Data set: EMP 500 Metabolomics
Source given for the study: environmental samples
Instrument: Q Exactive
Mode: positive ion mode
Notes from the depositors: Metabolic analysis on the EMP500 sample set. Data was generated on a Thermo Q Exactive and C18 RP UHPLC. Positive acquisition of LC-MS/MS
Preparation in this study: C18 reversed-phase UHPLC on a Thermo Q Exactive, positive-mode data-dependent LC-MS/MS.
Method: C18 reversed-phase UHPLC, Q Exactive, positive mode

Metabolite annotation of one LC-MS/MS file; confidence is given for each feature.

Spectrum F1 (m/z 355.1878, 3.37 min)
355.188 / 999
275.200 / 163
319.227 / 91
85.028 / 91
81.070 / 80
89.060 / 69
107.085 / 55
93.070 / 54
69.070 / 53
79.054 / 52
Ion C20H28NaO4+, likely [M+Na]+ of C20H28O4; structure open.
Peaks: 69.070 = C5H9+; 79.054 = C6H7+; 81.070 = C6H9+; 85.028 = C4H5O2+; 93.070 = C7H9+; 107.085 = C8H11+; 275.200 = C18H27O2+ loss of C2HNaO2; 355.188 = C20H28NaO4+ (precursor)

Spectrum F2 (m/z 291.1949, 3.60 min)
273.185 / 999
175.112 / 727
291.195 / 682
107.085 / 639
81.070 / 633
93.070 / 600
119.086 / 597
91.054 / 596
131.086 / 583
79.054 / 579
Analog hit: FA 18:2;O3 | [M+H-2H2O]+ | delta -2.0157 | -H2. Ion formula C18H27O3+. Treat the relationship as a lead only.
Peaks: 79.054 = C6H7+; 81.070 = C6H9+; 91.054 = C7H7+; 93.070 = C7H9+; 107.085 = C8H11+; 119.086 = C9H11+; 131.086 = C10H11+; 273.185 = C18H25O2+ loss of H2O; 291.195 = C18H27O3+ (precursor)

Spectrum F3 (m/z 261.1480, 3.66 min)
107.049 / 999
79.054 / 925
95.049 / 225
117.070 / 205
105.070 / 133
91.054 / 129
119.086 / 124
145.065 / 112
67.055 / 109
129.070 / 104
The ion is C16H21O3+.
Peaks: 67.055 = C5H7+; 79.054 = C6H7+; 91.054 = C7H7+; 95.049 = C6H7O+; 105.070 = C8H9+; 107.049 = C7H7O+; 117.070 = C9H9+; 119.086 = C9H11+; 129.070 = C10H9+; 145.065 = C10H9O+

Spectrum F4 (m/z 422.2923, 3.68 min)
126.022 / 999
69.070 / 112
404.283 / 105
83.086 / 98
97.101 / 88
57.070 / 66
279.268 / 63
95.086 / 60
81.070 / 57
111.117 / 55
Ion C21H44NO5S+, likely [M+H]+ of C21H43NO5S; structure open.
Peaks: 57.070 = C4H9+; 69.070 = C5H9+; 81.070 = C6H9+; 83.086 = C6H11+; 95.086 = C7H11+; 97.101 = C7H13+; 111.117 = C8H15+; 126.022 = C2H8NO3S+; 279.268 = C19H35O+; 404.283 = C21H42NO4S+ loss of H2O

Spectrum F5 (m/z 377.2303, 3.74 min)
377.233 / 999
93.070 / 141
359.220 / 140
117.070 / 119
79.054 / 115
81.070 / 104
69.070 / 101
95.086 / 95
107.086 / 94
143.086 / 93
The ion is C22H33O5+.
Peaks: 69.070 = C5H9+; 79.054 = C6H7+; 81.070 = C6H9+; 93.070 = C7H9+; 95.086 = C7H11+; 107.086 = C8H11+; 117.070 = C9H9+; 143.086 = C11H11+; 359.220 = C22H31O4+ loss of H2O; 377.233 = C22H33O5+ (precursor)

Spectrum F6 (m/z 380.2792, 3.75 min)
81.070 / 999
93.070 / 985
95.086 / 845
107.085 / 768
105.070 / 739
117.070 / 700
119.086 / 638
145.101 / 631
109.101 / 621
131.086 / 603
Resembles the [M+NH4]+ spectrum of 7-hydroxy-1,4a-dimethyl-9-oxo-7-propan-2-yl-2,3,4,4b,5,6,10,10a-octahydrophenanthrene-1-carboxylic acid (CC(C)C1(O)C=C2C(=O)CC3C(C)(C(=O)O)CCCC3(C)C2CC1, m/z 352.2482); the precursor differs by +C2H4. Likely C22H34O4, observed as [M+NH4]+. The formula is firmer than the structure.
Peaks: 81.070 = C6H9+; 93.070 = C7H9+; 95.086 = C7H11+; 105.070 = C8H9+; 107.085 = C8H11+; 109.101 = C8H13+; 117.070 = C9H9+; 119.086 = C9H11+; 131.086 = C10H11+; 145.101 = C11H13+

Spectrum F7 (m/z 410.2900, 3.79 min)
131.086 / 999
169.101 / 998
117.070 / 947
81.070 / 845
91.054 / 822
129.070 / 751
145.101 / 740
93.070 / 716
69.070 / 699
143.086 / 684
Ion C23H40NO5+, likely [M+NH4]+ of C23H36O5; structure open.
Peaks: 69.070 = C5H9+; 81.070 = C6H9+; 91.054 = C7H7+; 93.070 = C7H9+; 117.070 = C9H9+; 129.070 = C10H9+; 131.086 = C10H11+; 143.086 = C11H11+; 145.101 = C11H13+; 169.101 = C13H13+

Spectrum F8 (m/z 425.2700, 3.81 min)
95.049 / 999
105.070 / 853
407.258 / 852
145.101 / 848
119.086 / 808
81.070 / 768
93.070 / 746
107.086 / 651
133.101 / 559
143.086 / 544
Ion C27H37O4+, likely [M+H]+ of C27H36O4; structure open.
Peaks: 81.070 = C6H9+; 93.070 = C7H9+; 95.049 = C6H7O+; 105.070 = C8H9+; 107.086 = C8H11+; 119.086 = C9H11+; 133.101 = C10H13+; 143.086 = C11H11+; 145.101 = C11H13+; 407.258 = C27H35O3+ loss of H2O

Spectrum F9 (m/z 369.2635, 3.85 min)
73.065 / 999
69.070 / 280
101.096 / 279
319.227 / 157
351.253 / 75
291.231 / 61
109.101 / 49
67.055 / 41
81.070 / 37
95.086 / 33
The ion is C21H37O5+.
Peaks: 67.055 = C5H7+; 69.070 = C5H9+; 73.065 = C4H9O+; 101.096 = C6H13O+; 109.101 = C8H13+; 291.231 = C19H31O2+ loss of C2H6O3; 319.227 = C20H31O3+ loss of CH6O2; 351.253 = C21H35O4+ loss of H2O

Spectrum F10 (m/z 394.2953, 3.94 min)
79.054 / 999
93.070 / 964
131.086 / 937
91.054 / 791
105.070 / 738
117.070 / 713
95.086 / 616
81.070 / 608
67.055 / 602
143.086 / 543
The ion is C23H40NO4+.
Peaks: 67.055 = C5H7+; 79.054 = C6H7+; 81.070 = C6H9+; 91.054 = C7H7+; 93.070 = C7H9+; 95.086 = C7H11+; 105.070 = C8H9+; 117.070 = C9H9+; 131.086 = C10H11+; 143.086 = C11H11+

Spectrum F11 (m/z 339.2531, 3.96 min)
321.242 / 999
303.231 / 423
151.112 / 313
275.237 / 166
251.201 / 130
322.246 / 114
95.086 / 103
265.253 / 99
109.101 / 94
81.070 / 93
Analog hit: FA 18:2;O | [M+H]+ | delta +42.0106 | +C2H2O. Formula C20H34O4, [M+H]+. Treat the relationship as a lead only.
Peaks: 81.070 = C6H9+; 95.086 = C7H11+; 109.101 = C8H13+; 151.112 = C10H15O+; 275.237 = C19H31O+ loss of CH2O2 + H2O; 303.231 = C20H31O2+ loss of 2 H2O; 321.242 = C20H33O3+ loss of H2O

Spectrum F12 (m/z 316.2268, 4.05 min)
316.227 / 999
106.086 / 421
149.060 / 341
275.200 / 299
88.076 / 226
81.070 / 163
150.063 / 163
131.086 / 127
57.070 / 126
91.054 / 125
The ion is C20H30NO2+.
Peaks: 57.070 = C4H9+; 81.070 = C6H9+; 91.054 = C7H7+; 131.086 = C10H11+; 149.060 = C9H9O2+; 275.200 = C18H27O2+ loss of C2H3N; 316.227 = C20H30NO2+ (precursor)

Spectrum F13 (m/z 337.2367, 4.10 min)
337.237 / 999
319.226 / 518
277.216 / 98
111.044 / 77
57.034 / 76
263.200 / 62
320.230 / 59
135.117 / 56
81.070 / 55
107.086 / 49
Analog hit: FA 18:2;O3 | [M+H-2H2O]+ | delta +44.0262 | +C2H4O. That gives C20H33O4+. The scaffold is a hypothesis.
Peaks: 81.070 = C6H9+; 107.086 = C8H11+; 135.117 = C10H15+; 319.226 = C20H31O3+ loss of H2O; 337.237 = C20H33O4+ (precursor)

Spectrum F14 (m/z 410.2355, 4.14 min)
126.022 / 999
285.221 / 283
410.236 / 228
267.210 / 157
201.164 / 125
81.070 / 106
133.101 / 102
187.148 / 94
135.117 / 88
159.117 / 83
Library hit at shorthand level: FA 20:5 amide of taurine | C22H35NO4S | [M+H]+. The chain is known only by its carbons and double bonds.
Peaks: 81.070 = C6H9+; 126.022 = C2H8NO3S+; 133.101 = C10H13+; 135.117 = C10H15+; 159.117 = C12H15+; 187.148 = C14H19+; 201.164 = C15H21+; 267.210 = C20H27+; 285.221 = C20H29O+; 410.236 = C22H36NO4S+ (precursor)

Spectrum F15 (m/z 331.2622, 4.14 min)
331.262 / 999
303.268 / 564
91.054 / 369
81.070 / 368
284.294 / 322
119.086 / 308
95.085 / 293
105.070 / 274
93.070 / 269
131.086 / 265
The ion is C22H35O2+.
Peaks: 81.070 = C6H9+; 91.054 = C7H7+; 93.070 = C7H9+; 95.085 = C7H11+; 105.070 = C8H9+; 119.086 = C9H11+; 131.086 = C10H11+; 303.268 = C21H35O+ loss of CO; 331.262 = C22H35O2+ (precursor)

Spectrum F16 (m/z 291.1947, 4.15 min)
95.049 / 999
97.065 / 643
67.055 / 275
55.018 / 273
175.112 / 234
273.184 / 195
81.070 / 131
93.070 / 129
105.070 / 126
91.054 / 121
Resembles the [M+H-H2O]+ spectrum of FA 18:3;O2 (m/z 293.2111); the precursor differs by -H2. Ion formula C18H27O3+. The formula is firmer than the structure.
Peaks: 55.018 = C3H3O+; 67.055 = C5H7+; 81.070 = C6H9+; 91.054 = C7H7+; 93.070 = C7H9+; 95.049 = C6H7O+; 97.065 = C6H9O+; 105.070 = C8H9+; 175.112 = C12H15O+; 273.184 = C18H25O2+ loss of H2O

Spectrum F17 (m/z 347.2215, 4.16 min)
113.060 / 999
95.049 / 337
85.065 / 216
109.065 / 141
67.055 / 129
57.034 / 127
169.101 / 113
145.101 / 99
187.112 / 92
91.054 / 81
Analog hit: 21-hydroxyprogesterone64-85-7 | CC12CCC(=O)C=C1CCC1C2CCC2(C)C(C(=O)CO)CCC12 | [M+H]+ | delta +15.9949 | +O. So [M+H]+ of C21H30O4. The link is tentative.
Peaks: 67.055 = C5H7+; 85.065 = C5H9O+; 91.054 = C7H7+; 95.049 = C6H7O+; 109.065 = C7H9O+; 113.060 = C6H9O2+; 145.101 = C11H13+; 169.101 = C13H13+; 187.112 = C13H15O+

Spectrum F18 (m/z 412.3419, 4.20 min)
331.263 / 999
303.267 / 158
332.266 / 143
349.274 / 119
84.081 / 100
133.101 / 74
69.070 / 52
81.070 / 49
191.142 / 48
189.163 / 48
Ion C24H46NO4+, likely [M+NH4]+ of C24H42O4; structure open.
Peaks: 69.070 = C5H9+; 81.070 = C6H9+; 133.101 = C10H13+; 189.163 = C14H21+; 191.142 = C13H19O+; 303.267 = C21H35O+; 331.263 = C22H35O2+ loss of C2H11NO2; 349.274 = C22H37O3+ loss of C2H9NO

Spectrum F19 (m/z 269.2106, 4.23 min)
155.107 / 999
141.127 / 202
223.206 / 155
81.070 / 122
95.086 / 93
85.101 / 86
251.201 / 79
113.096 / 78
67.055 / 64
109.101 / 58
The ion is C16H29O3+.
Peaks: 67.055 = C5H7+; 81.070 = C6H9+; 85.101 = C6H13+; 95.086 = C7H11+; 109.101 = C8H13+; 113.096 = C7H13O+; 141.127 = C9H17O+; 155.107 = C9H15O2+; 223.206 = C15H27O+ loss of CH2O2; 251.201 = C16H27O2+ loss of H2O

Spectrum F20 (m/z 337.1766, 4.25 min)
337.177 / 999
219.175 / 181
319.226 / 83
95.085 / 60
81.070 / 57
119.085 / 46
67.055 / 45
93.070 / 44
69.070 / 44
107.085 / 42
Ion C20H26NaO3+, likely [M+Na]+ of C20H26O3; structure open.
Peaks: 67.055 = C5H7+; 69.070 = C5H9+; 81.070 = C6H9+; 93.070 = C7H9+; 95.085 = C7H11+; 107.085 = C8H11+; 119.085 = C9H11+; 219.175 = C15H23O+; 337.177 = C20H26NaO3+ (precursor)
Possible structures for C20H26O3 [M+Na]+ (probability): Estradiol acetate, CC(=O)Oc1ccc2c(c1)CCC1C2CCC2(C)C(O)CCC12, p=0.40; CC12CCc3occc3C1CCC13CC(CCC12)C(O)(C=O)C3, p=0.04; Momilactone A, C=CC1(C)CCC2C(=CC3OC(=O)C4(C)C(=O)CCC2(C)C34)C1, p=0.03; none of these, p=0.53

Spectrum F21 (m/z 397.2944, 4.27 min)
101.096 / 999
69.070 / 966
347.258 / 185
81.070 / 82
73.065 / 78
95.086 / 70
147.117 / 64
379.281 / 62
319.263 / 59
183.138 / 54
Ion C23H41O5+, likely [M+H]+ of C23H40O5; structure open.
Peaks: 69.070 = C5H9+; 73.065 = C4H9O+; 81.070 = C6H9+; 95.086 = C7H11+; 101.096 = C6H13O+; 147.117 = C11H15+; 183.138 = C11H19O2+; 319.263 = C21H35O2+ loss of C2H6O3; 347.258 = C22H35O3+ loss of CH6O2

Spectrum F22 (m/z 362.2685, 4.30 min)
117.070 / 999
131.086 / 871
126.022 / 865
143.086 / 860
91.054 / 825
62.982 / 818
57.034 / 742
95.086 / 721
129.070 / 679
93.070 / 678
Ion C22H36NO3+, likely [M+NH4]+ of C22H32O3; structure open.
Peaks: 57.034 = C3H5O+; 91.054 = C7H7+; 93.070 = C7H9+; 95.086 = C7H11+; 117.070 = C9H9+; 129.070 = C10H9+; 131.086 = C10H11+; 143.086 = C11H11+

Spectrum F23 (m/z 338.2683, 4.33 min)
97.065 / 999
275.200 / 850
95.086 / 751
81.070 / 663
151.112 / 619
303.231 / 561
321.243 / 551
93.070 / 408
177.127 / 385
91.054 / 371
Ion C20H36NO3+, likely [M+NH4]+ of C20H32O3; structure open.
Peaks: 81.070 = C6H9+; 91.054 = C7H7+; 93.070 = C7H9+; 95.086 = C7H11+; 97.065 = C6H9O+; 151.112 = C10H15O+; 177.127 = C12H17O+; 275.200 = C18H27O2+ loss of C2H9NO; 303.231 = C20H31O2+ loss of H2O + NH3; 321.243 = C20H33O3+ loss of NH3

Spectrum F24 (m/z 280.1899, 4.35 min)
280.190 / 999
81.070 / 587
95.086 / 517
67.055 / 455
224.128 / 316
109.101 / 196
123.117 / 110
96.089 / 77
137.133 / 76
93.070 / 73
The ion is C16H26NO3+.
Peaks: 67.055 = C5H7+; 81.070 = C6H9+; 93.070 = C7H9+; 95.086 = C7H11+; 109.101 = C8H13+; 123.117 = C9H15+; 137.133 = C10H17+; 224.128 = C12H18NO3+ loss of C4H8; 280.190 = C16H26NO3+ (precursor)

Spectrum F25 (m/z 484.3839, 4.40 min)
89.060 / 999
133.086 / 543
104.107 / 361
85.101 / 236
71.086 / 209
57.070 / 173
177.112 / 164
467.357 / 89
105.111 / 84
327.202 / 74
The ion is C24H54NO8+. Class: Organooxygen compounds.
Peaks: 57.070 = C4H9+; 71.086 = C5H11+; 85.101 = C6H13+; 89.060 = C4H9O2+; 133.086 = C6H13O3+; 177.112 = C8H17O4+; 327.202 = C14H31O8+; 467.357 = C24H51O8+ loss of NH3

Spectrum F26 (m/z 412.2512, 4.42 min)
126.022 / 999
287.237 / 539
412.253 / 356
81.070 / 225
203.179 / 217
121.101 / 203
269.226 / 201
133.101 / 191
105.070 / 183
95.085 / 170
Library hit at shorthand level: FA 20:4 amide of taurine | C22H37NO4S | [M+H]+. The chain is known only by its carbons and double bonds.
Peaks: 81.070 = C6H9+; 95.085 = C7H11+; 105.070 = C8H9+; 121.101 = C9H13+; 126.022 = C2H8NO3S+; 133.101 = C10H13+; 203.179 = C15H23+; 269.226 = C20H29+; 287.237 = C20H31O+; 412.253 = C22H38NO4S+ (precursor)

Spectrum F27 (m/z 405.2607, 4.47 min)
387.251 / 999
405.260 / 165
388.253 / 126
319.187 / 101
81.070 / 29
Ion C22H38NaO5+, likely [M+Na]+ of C22H38O5; structure open.
Peaks: 319.187 = C17H28NaO4+ loss of C5H10O; 387.251 = C22H36NaO4+ loss of H2O; 405.260 = C22H38NaO5+ (precursor)
Possible structures for C22H38O5 [M+Na]+ (probability): misoprostol, CCCCC(C)(O)CC=CC1C(O)CC(=O)C1CCCCCCC(=O)OC, p=0.30; CCC1CC1CC(O)CCC1C(O)CC(=O)C1CCCCCC(C)C(=O)O, p=0.05; 16,16-dimethyl Prostaglandin E1, CCCCC(C)(C)C(O)C=CC1C(O)CC(=O)C1CCCCCCC(=O)O, p=0.04; CCCCC(C)(O)CC=CC1C(O)CC(=O)C1CCCCCCC(=O)CO, p=0.03; none of these, p=0.58

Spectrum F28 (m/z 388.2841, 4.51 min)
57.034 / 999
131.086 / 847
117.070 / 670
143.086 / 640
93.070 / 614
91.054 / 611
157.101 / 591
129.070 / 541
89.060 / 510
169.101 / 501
Ion C24H38NO3+, likely [M+NH4]+ of C24H34O3; structure open.
Peaks: 57.034 = C3H5O+; 91.054 = C7H7+; 93.070 = C7H9+; 117.070 = C9H9+; 129.070 = C10H9+; 131.086 = C10H11+; 143.086 = C11H11+; 157.101 = C12H13+; 169.101 = C13H13+

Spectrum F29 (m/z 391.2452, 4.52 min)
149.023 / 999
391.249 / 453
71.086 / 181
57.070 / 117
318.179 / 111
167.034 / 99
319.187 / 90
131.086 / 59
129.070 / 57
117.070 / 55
Ion C21H36NaO5+, likely [M+Na]+ of C21H36O5; structure open.
Peaks: 57.070 = C4H9+; 71.086 = C5H11+; 117.070 = C9H9+; 129.070 = C10H9+; 131.086 = C10H11+; 149.023 = C8H5O3+; 167.034 = C8H7O4+; 318.179 = C17H27NaO4+•; 319.187 = C17H28NaO4+ loss of C4H8O; 391.249 = C21H36NaO5+ (precursor)

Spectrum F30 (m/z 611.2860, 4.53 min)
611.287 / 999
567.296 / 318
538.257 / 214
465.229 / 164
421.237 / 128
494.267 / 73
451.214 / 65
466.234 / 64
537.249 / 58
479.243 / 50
Ion C35H39N4O6+, likely [M+H]+ of C35H38N4O6; structure open.
Peaks: 465.229 = C29H29N4O2+; 537.249 = C32H33N4O4+ loss of C3H6O2; 538.257 = C34H36NO5+ loss of CH3N3O; 567.296 = C34H39N4O4+ loss of CO2; 611.287 = C35H39N4O6+ (precursor)
Possible structures for C35H38N4O6 [M+H]+ (probability): CCC1=C(C)C2=NC1=CC1=NC(=C(CC(=O)OC)C3=NC(=CC4=NC(=C2)C(CC)=C4C)C(C)C3CCC(=O)O)C(C(=O)O)=C1C (in silico), p=0.06; CCC1c2cc3[nH]c4c(c3C)C(=O)C(C(=O)O)c4c3nc(cc4[nH]c(cc(n2)C1C)c(C(C)=O)c4C)C(C)C3CCC(=O)OC, p=0.06; none of these, p=0.88

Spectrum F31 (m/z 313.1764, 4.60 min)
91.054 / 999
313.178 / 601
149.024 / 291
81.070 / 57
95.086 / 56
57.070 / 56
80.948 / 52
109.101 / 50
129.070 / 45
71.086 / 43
The ion is C18H26NaO3+. This ion alone may not settle the call.
Peaks: 57.070 = C4H9+; 71.086 = C5H11+; 81.070 = C6H9+; 91.054 = C7H7+; 95.086 = C7H11+; 109.101 = C8H13+; 129.070 = C10H9+; 149.024 = C8H5O3+; 313.178 = C18H26NaO3+ (precursor)

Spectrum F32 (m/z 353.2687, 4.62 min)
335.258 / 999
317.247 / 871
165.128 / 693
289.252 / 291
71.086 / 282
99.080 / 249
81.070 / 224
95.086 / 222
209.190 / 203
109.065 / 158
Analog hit: FA 18:2;O3 | [M+H-H2O]+ | delta +42.0470 | +C3H6. Ion formula C21H37O4+. The formula is firmer than the structure.
Peaks: 81.070 = C6H9+; 95.086 = C7H11+; 109.065 = C7H9O+; 165.128 = C11H17O+; 317.247 = C21H33O2+ loss of 2 H2O; 335.258 = C21H35O3+ loss of H2O

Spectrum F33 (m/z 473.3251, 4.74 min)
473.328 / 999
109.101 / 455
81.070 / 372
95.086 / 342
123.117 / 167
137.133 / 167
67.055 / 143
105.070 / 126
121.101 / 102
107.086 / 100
The ion is C29H45O5+.
Peaks: 67.055 = C5H7+; 81.070 = C6H9+; 95.086 = C7H11+; 105.070 = C8H9+; 107.086 = C8H11+; 109.101 = C8H13+; 121.101 = C9H13+; 123.117 = C9H15+; 137.133 = C10H17+; 473.328 = C29H45O5+ (precursor)

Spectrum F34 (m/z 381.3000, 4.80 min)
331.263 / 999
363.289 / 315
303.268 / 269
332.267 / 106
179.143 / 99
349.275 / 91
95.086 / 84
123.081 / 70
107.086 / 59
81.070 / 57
The ion is C23H41O4+.
Peaks: 81.070 = C6H9+; 95.086 = C7H11+; 107.086 = C8H11+; 123.081 = C8H11O+; 179.143 = C12H19O+; 303.268 = C21H35O+ loss of C2H6O3; 331.263 = C22H35O2+ loss of CH6O2; 349.275 = C22H37O3+ loss of CH4O; 363.289 = C23H39O3+ loss of H2O

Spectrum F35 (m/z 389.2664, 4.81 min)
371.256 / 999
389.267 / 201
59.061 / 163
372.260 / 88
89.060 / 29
Ion C22H38NaO4+, likely [M+Na]+ of C22H38O4; structure open.
Peaks: 371.256 = C22H36NaO3+ loss of H2O; 389.267 = C22H38NaO4+ (precursor)

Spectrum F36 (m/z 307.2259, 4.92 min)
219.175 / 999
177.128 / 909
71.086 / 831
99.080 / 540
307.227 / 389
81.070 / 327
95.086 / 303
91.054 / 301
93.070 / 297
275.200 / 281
Level 3: related to FA 18:3;O, with +C (+12.0000 Da). That gives C19H30O3 ([M+H]+). Treat the relationship as a lead only.
Peaks: 71.086 = C5H11+; 81.070 = C6H9+; 91.054 = C7H7+; 93.070 = C7H9+; 95.086 = C7H11+; 99.080 = C6H11O+; 177.128 = C12H17O+; 307.227 = C19H31O3+ (precursor)

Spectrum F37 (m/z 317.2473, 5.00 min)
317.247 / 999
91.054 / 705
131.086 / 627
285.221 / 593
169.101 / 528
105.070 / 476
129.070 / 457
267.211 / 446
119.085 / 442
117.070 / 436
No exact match. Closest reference: FA 20:4;O ([M+H-H2O]+ 303.2319), shifted by +14.0157 (+CH2). That gives C21H33O2+. Suggests one more CH2 (methylated form or homolog).
Peaks: 91.054 = C7H7+; 105.070 = C8H9+; 117.070 = C9H9+; 119.085 = C9H11+; 129.070 = C10H9+; 131.086 = C10H11+; 169.101 = C13H13+; 267.211 = C20H27+ loss of CH6O2; 285.221 = C20H29O+ loss of CH4O; 317.247 = C21H33O2+ (precursor)

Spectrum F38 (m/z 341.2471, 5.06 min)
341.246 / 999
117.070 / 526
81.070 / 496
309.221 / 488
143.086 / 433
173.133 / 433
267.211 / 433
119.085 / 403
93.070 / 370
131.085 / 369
The ion is C23H33O2+.
Peaks: 81.070 = C6H9+; 93.070 = C7H9+; 117.070 = C9H9+; 119.085 = C9H11+; 131.085 = C10H11+; 143.086 = C11H11+; 173.133 = C13H17+; 267.211 = C20H27+ loss of C3H6O2; 309.221 = C22H29O+ loss of CH4O; 341.246 = C23H33O2+ (precursor)
